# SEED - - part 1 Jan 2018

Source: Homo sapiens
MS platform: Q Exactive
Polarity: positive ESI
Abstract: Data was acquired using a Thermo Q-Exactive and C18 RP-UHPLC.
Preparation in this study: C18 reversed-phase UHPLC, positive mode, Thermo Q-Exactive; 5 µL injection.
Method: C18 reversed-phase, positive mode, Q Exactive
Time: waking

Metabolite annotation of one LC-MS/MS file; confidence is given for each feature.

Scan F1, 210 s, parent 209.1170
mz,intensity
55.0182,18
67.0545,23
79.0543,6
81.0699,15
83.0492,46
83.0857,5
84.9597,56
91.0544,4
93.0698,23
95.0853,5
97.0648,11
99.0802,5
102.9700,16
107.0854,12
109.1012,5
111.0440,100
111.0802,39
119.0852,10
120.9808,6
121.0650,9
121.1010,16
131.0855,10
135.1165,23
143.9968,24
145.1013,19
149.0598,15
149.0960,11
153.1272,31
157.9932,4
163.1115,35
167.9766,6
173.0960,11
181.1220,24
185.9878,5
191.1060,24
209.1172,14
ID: Ion formula C12H17O3+; adduct and structure open. May be an in-source fragment. Confidence 1.00.
Peak assignments: m/z 209.1172 C12H17O3+ (precursor); m/z 191.1060 C12H15O2+; m/z 181.1220 C11H17O2+; m/z 173.0960 C12H13O+; m/z 163.1115 C11H15O+; m/z 153.1272 C10H17O+; m/z 149.0960 C10H13O+; m/z 149.0598 C9H9O2+; m/z 145.1013 C11H13+; m/z 135.1165 C10H15+; m/z 131.0855 C10H11+; m/z 121.1010 C9H13+; m/z 121.0650 C8H9O+; m/z 119.0852 C9H11+; m/z 111.0802 C7H11O+; m/z 111.0440 C6H7O2+; m/z 109.1012 C8H13+; m/z 107.0854 C8H11+; m/z 99.0802 C6H11O+; m/z 97.0648 C6H9O+; m/z 95.0853 C7H11+; m/z 93.0698 C7H9+; m/z 91.0544 C7H7+; m/z 83.0857 C6H11+; m/z 83.0492 C5H7O+; m/z 81.0699 C6H9+; m/z 79.0543 C6H7+; m/z 67.0545 C5H7+; m/z 55.0182 C3H3O+

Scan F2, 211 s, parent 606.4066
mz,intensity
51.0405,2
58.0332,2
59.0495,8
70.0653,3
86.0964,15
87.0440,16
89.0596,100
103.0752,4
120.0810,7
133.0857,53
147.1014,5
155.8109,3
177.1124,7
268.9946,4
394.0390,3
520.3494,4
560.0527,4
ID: Likely formula C27H56O13 ([M+NH4]+, ion C27H60NO13+). Class: Organooxygen compounds. Confidence 0.96.
Peak assignments: m/z 177.1124 C8H17O4+; m/z 147.1014 C7H15O3+; m/z 133.0857 C6H13O3+; m/z 103.0752 C5H11O2+; m/z 89.0596 C4H9O2+; m/z 87.0440 C4H7O2+; m/z 59.0495 C3H7O+

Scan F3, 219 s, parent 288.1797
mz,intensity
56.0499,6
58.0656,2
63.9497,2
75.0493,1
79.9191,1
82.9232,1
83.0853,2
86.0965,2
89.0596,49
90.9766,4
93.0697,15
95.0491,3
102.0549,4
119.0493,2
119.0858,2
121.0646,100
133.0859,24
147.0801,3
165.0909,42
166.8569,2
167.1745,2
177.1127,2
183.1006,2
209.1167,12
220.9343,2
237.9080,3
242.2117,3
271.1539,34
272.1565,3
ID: Ion formula C14H26NO5+; adduct and structure open. Class: Phenol ethers. Confidence 1.00.
Peak assignments: m/z 271.1539 C14H23O5+; m/z 209.1167 C12H17O3+; m/z 133.0859 C6H13O3+; m/z 121.0646 C8H9O+; m/z 93.0697 C7H9+; m/z 89.0596 C4H9O2+

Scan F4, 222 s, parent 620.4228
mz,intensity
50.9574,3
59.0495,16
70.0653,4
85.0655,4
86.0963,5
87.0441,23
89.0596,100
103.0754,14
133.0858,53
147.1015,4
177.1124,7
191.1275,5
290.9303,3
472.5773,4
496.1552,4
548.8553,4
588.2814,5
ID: Likely formula C28H58O13 ([M+NH4]+, ion C28H62NO13+). Class: Organooxygen compounds. Confidence 0.94.
Peak assignments: m/z 191.1275 C9H19O4+; m/z 177.1124 C8H17O4+; m/z 147.1015 C7H15O3+; m/z 133.0858 C6H13O3+; m/z 103.0754 C5H11O2+; m/z 89.0596 C4H9O2+; m/z 87.0441 C4H7O2+; m/z 59.0495 C3H7O+

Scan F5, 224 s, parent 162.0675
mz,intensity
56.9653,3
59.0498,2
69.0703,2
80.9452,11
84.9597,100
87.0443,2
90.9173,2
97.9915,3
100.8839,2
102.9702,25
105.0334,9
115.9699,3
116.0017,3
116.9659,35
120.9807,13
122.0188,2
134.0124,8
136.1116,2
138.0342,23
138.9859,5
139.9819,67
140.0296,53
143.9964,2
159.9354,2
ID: Unknown.

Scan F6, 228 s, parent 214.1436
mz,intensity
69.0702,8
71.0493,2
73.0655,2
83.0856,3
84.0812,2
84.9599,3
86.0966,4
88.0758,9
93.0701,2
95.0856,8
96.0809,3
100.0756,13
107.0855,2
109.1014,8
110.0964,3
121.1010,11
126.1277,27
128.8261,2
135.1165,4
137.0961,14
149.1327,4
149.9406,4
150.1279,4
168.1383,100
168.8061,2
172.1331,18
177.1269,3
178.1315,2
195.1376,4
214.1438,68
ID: Likely formula C11H19NO3 ([M+H]+, ion C11H20NO3+). Class: Carboxylic acids and derivatives. Confidence 0.92.
Peak assignments: m/z 214.1438 C11H20NO3+ (precursor); m/z 172.1331 C9H18NO2+; m/z 168.1383 C10H18NO+; m/z 137.0961 C9H13O+; m/z 126.1277 C8H16N+; m/z 121.1010 C9H13+; m/z 109.1014 C8H13+; m/z 100.0756 C5H10NO+; m/z 95.0856 C7H11+; m/z 88.0758 C4H10NO+; m/z 69.0702 C5H9+
Structure candidates for C11H19NO3 [M+H]+, most likely first: 4-methyl-2-[[(Z)-4-oxopent-2-en-2-yl]amino]pentanoic acid, CC(=O)C=C(C)NC(CC(C)C)C(=O)O (29%); CCC(C)C(NC(C)=CC(C)=O)C(=O)O (in silico) (3%); something else (68%)

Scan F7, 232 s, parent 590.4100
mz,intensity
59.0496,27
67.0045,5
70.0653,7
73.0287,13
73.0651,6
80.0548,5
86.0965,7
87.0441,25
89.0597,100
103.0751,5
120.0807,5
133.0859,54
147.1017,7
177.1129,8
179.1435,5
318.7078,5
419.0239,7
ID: Likely formula C27H56O12 ([M+NH4]+, ion C27H60NO12+). Class: Organooxygen compounds. Confidence 0.94.
Peak assignments: m/z 179.1435 C12H19O+; m/z 177.1129 C8H17O4+; m/z 147.1017 C7H15O3+; m/z 133.0859 C6H13O3+; m/z 103.0751 C5H11O2+; m/z 89.0597 C4H9O2+; m/z 87.0441 C4H7O2+; m/z 73.0651 C4H9O+; m/z 73.0287 C3H5O2+; m/z 59.0496 C3H7O+

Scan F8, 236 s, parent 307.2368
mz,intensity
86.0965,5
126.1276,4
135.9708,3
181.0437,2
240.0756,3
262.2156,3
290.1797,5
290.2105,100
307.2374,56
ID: Ion formula C18H31N2O2+; adduct and structure open. Confidence 0.98.
Peak assignments: m/z 307.2374 C18H31N2O2+ (precursor); m/z 290.2105 C18H28NO2+; m/z 126.1276 C8H16N+; m/z 86.0965 C5H12N+

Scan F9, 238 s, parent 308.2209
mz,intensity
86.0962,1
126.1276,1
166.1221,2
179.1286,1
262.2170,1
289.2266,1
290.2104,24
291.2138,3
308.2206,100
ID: Likely formula C18H29NO3 ([M+H]+, ion C18H30NO3+). Confidence 0.99.
Peak assignments: m/z 308.2206 C18H30NO3+ (precursor); m/z 290.2104 C18H28NO2+; m/z 262.2170 C17H28NO+; m/z 166.1221 C10H16NO+
Structure candidates for C18H29NO3 [M+H]+, most likely first: 1-hydroxy-12-(5-hydroxy-6-methylpyridin-2-yl)dodecan-6-one, Cc1nc(CCCCCCC(=O)CCCCCO)ccc1O (6%); 12-(4-hydroxyanilino)dodecanoic acid, O=C(O)CCCCCCCCCCCNc1ccc(O)cc1 (4%); O=C(O)CC1(CN2CC3(CCCCC3)CC2=O)CCCCC1 (3%); something else (87%)

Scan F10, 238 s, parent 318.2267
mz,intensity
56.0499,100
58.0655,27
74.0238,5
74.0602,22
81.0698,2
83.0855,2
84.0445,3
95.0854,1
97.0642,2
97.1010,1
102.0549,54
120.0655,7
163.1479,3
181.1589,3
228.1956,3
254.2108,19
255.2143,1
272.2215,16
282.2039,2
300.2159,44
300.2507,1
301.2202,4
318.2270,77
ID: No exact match. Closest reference: 3-hydroxylauroyl L-2-aminoadipic acid, CCCCCCCCCC(O)CC(=O)NC(CCCC(=O)O)C(=O)O ([M+H]+ 360.2381), shifted by -42.0106 (-C2H2O). (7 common, 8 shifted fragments) Ion C16H32NO5+, neutral C16H31NO5. The scaffold is a hypothesis.
Peak assignments: m/z 318.2270 C16H32NO5+ (precursor); m/z 300.2159 C16H30NO4+; m/z 272.2215 C15H30NO3+; m/z 254.2108 C15H28NO2+; m/z 181.1589 C12H21O+; m/z 163.1479 C12H19+; m/z 120.0655 C4H10NO3+; m/z 102.0549 C4H8NO2+; m/z 97.1010 C7H13+; m/z 97.0642 C6H9O+; m/z 95.0854 C7H11+; m/z 83.0855 C6H11+; m/z 81.0698 C6H9+; m/z 74.0602 C3H8NO+; m/z 56.0499 C3H6N+

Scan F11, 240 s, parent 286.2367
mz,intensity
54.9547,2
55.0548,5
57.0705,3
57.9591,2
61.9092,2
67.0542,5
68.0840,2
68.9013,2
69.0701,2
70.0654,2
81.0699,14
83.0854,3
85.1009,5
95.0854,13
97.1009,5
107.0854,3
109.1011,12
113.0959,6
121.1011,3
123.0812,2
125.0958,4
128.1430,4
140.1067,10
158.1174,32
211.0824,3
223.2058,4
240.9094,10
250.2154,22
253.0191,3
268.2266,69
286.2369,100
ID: Ion formula probably C16H32NO3+. Confidence 0.76.
Peak assignments: m/z 286.2369 C16H32NO3+ (precursor); m/z 268.2266 C16H30NO2+; m/z 250.2154 C16H28NO+; m/z 223.2058 C15H27O+; m/z 158.1174 C8H16NO2+; m/z 140.1067 C8H14NO+; m/z 128.1430 C8H18N+; m/z 125.0958 C8H13O+; m/z 121.1011 C9H13+; m/z 113.0959 C7H13O+; m/z 109.1011 C8H13+; m/z 107.0854 C8H11+; m/z 97.1009 C7H13+; m/z 95.0854 C7H11+; m/z 85.1009 C6H13+; m/z 81.0699 C6H9+; m/z 67.0542 C5H7+; m/z 57.0705 C4H9+; m/z 55.0548 C4H7+

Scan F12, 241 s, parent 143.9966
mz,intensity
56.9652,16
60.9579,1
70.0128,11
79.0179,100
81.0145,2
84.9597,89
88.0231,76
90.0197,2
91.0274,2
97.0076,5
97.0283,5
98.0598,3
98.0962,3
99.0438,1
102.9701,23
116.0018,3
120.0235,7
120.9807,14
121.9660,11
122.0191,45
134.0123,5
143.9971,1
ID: No annotation.

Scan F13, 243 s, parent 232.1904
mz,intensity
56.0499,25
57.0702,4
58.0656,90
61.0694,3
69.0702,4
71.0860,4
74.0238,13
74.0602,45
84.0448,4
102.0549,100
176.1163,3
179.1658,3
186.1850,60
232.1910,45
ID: Likely formula C12H25NO3 ([M+H]+, ion C12H26NO3+). Class: Carboxylic acids and derivatives. Confidence 1.00.
Peak assignments: m/z 232.1910 C12H26NO3+ (precursor); m/z 186.1850 C11H24NO+; m/z 102.0549 C4H8NO2+; m/z 74.0602 C3H8NO+; m/z 74.0238 C2H4NO2+; m/z 69.0702 C5H9+; m/z 58.0656 C3H8N+; m/z 57.0702 C4H9+; m/z 56.0499 C3H6N+
Structure candidates for C12H25NO3 [M+H]+, most likely first: 2-amino-4-octoxybutanoic acid, CCCCCCCCOCCC(N)C(=O)O (41%); something else (59%)

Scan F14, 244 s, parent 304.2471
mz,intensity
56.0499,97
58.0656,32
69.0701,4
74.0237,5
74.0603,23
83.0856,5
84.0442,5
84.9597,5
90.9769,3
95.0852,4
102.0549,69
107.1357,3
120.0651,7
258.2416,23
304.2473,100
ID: Likely formula C16H33NO4 ([M+H]+, ion C16H34NO4+). Confidence 0.83.
Peak assignments: m/z 304.2473 C16H34NO4+ (precursor); m/z 258.2416 C15H32NO2+; m/z 120.0651 C4H10NO3+; m/z 102.0549 C4H8NO2+; m/z 95.0852 C7H11+; m/z 84.0442 C4H6NO+; m/z 83.0856 C6H11+; m/z 74.0603 C3H8NO+; m/z 74.0237 C2H4NO2+; m/z 69.0701 C5H9+; m/z 58.0656 C3H8N+; m/z 56.0499 C3H6N+

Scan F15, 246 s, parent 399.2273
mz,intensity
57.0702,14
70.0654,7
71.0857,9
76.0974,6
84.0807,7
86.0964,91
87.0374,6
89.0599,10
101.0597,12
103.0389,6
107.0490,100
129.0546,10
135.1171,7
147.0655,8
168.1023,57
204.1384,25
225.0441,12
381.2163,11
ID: Likely formula C23H30N2O4 ([M+H]+, ion C23H31N2O4+). Class: Carboxylic acids and derivatives. Confidence 0.77.
Peak assignments: m/z 381.2163 C23H29N2O3+; m/z 204.1384 C13H18NO+; m/z 168.1023 C9H14NO2+; m/z 147.0655 C6H11O4+; m/z 135.1171 C10H15+; m/z 129.0546 C6H9O3+; m/z 107.0490 C7H7O+; m/z 103.0389 C4H7O3+; m/z 101.0597 C5H9O2+; m/z 86.0964 C5H12N+; m/z 84.0807 C5H10N+; m/z 71.0857 C5H11+; m/z 70.0654 C4H8N+; m/z 57.0702 C4H9+

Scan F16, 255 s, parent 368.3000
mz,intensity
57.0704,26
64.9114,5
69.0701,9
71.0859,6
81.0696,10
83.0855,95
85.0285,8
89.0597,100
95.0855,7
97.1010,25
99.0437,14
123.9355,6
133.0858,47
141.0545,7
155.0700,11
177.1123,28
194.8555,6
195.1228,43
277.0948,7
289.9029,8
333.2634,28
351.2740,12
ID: Likely formula C18H38O6 ([M+NH4]+, ion C18H42NO6+). Confidence 0.98.
Peak assignments: m/z 351.2740 C18H39O6+; m/z 333.2634 C18H37O5+; m/z 195.1228 C8H19O5+; m/z 177.1123 C8H17O4+; m/z 155.0700 C8H11O3+; m/z 141.0545 C7H9O3+; m/z 133.0858 C6H13O3+; m/z 99.0437 C5H7O2+; m/z 97.1010 C7H13+; m/z 95.0855 C7H11+; m/z 89.0597 C4H9O2+; m/z 85.0285 C4H5O2+; m/z 83.0855 C6H11+; m/z 81.0696 C6H9+; m/z 71.0859 C5H11+; m/z 69.0701 C5H9+; m/z 57.0704 C4H9+
Structure candidates for C18H38O6 [M+NH4]+, most likely first: OCCCCCCCCCCOCCOCCOCCOCCO (in silico) (8%); 1-[2-[2-[2-(2-hydroxyethoxy)ethoxy]ethoxy]ethoxy]decan-2-ol, CCCCCCCCC(O)COCCOCCOCCOCCO (3%); something else (89%)

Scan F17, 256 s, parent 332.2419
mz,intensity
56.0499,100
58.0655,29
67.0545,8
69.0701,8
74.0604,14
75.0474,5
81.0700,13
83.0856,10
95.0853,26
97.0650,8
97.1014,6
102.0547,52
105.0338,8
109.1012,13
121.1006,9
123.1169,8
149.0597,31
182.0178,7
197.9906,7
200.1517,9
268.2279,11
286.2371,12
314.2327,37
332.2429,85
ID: Likely formula C17H33NO5 ([M+H]+, ion C17H34NO5+). Class: Carboxylic acids and derivatives. Confidence 0.94.
Peak assignments: m/z 332.2429 C17H34NO5+ (precursor); m/z 314.2327 C17H32NO4+; m/z 286.2371 C16H32NO3+; m/z 268.2279 C16H30NO2+; m/z 149.0597 C9H9O2+; m/z 123.1169 C9H15+; m/z 121.1006 C9H13+; m/z 109.1012 C8H13+; m/z 105.0338 C7H5O+; m/z 102.0547 C4H8NO2+; m/z 97.1014 C7H13+; m/z 97.0650 C6H9O+; m/z 95.0853 C7H11+; m/z 83.0856 C6H11+; m/z 81.0700 C6H9+; m/z 74.0604 C3H8NO+; m/z 69.0701 C5H9+; m/z 67.0545 C5H7+; m/z 58.0655 C3H8N+; m/z 56.0499 C3H6N+

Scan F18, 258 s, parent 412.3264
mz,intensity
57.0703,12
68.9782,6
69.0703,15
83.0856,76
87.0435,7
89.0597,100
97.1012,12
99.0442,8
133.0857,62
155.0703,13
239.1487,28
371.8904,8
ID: Likely formula C20H42O7 ([M+NH4]+, ion C20H46NO7+). Class: Organooxygen compounds. Confidence 0.97.
Peak assignments: m/z 239.1487 C10H23O6+; m/z 155.0703 C8H11O3+; m/z 133.0857 C6H13O3+; m/z 99.0442 C5H7O2+; m/z 97.1012 C7H13+; m/z 89.0597 C4H9O2+; m/z 87.0435 C4H7O2+; m/z 83.0856 C6H11+; m/z 69.0703 C5H9+; m/z 57.0703 C4H9+
Structure candidates for C20H42O7 [M+NH4]+, most likely first: OCCCCCCCCCCOCCOCCOCCOCCOCCO (in silico) (9%); CCCCCCCCC(O)COCCOCCOCCOCCOCCO (7%); something else (84%)
